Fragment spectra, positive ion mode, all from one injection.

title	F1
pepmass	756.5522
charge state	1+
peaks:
    86.0957 , 4
    118.0857 , 10 [C5H12NO2+]
    184.0726 , 100 [C5H15NO4P+]
    756.5513 , 18 [precursor]
Assignment: Ion C42H79NO8P+, likely [M+H]+ of C42H78NO8P; structure open. Likely class: Glycerophospholipids. tR 16.5 min.

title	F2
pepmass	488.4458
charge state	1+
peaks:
    69.0694 , 3
    93.0693 , 4 [C7H9+]
    105.0696 , 3
    184.2057 , 100 [C12H26N+]
    202.2163 , 12 [C12H28NO+]
    470.4339 , 5 [C32H56NO+ loss of H2O]
    488.4453 , 20 [precursor]
Assignment: Best ion formula, uncertain: C32H58NO2+. tR 19.2 min.

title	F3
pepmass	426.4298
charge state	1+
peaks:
    83.0852 , 3
    170.1902 , 100 [C11H24N+]
    188.2007 , 10 [C11H26NO+]
    256.2637 , 17 [C16H34NO+]
    408.4190 , 7 [C27H54NO+ loss of H2O]
    426.4294 , 31 [precursor]
Assignment: Ion C27H56NO2+, likely [M+H]+ of C27H55NO2; structure open. tR 19.5 min.

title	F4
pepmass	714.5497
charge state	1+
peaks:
    85.0279 , 4 [C4H5O2+]
    184.0731 , 38 [C9H12O4+•]
    262.2528 , 100 [C18H32N+]
    534.4855 , 20 [C34H64NO3+]
    696.5390 , 32 [C40H74NO8+ loss of H2O]
Assignment: Formula only (level 4): C40H75NO9, [M+H]+. tR 19.5 min.

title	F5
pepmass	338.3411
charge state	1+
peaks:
    69.0694 , 7 [C5H9+]
    81.0694 , 10 [C6H9+]
    83.0853 , 21 [C6H11+]
    95.0854 , 12 [C7H11+]
    97.1010 , 14 [C7H13+]
    114.0916 , 7 [C6H12NO+]
    135.1174 , 7
    303.3044 , 7 [C22H39+ loss of H2O + NH3]
    321.3150 , 19 [C22H41O+ loss of NH3]
    338.3418 , 100 [precursor]
Assignment: Ion C22H44NO+, likely [M+H]+ of C22H43NO; structure open. Likely class: Fatty Acyls. tR 19.7 min.

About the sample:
Organism: Orbicella faveolata
Acquired on: impact II
Preparation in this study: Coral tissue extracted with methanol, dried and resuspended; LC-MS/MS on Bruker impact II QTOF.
Material: coral tissue extract
Time: Fall
Setting: Looe
Health: healthy (SCTLD absent)
Data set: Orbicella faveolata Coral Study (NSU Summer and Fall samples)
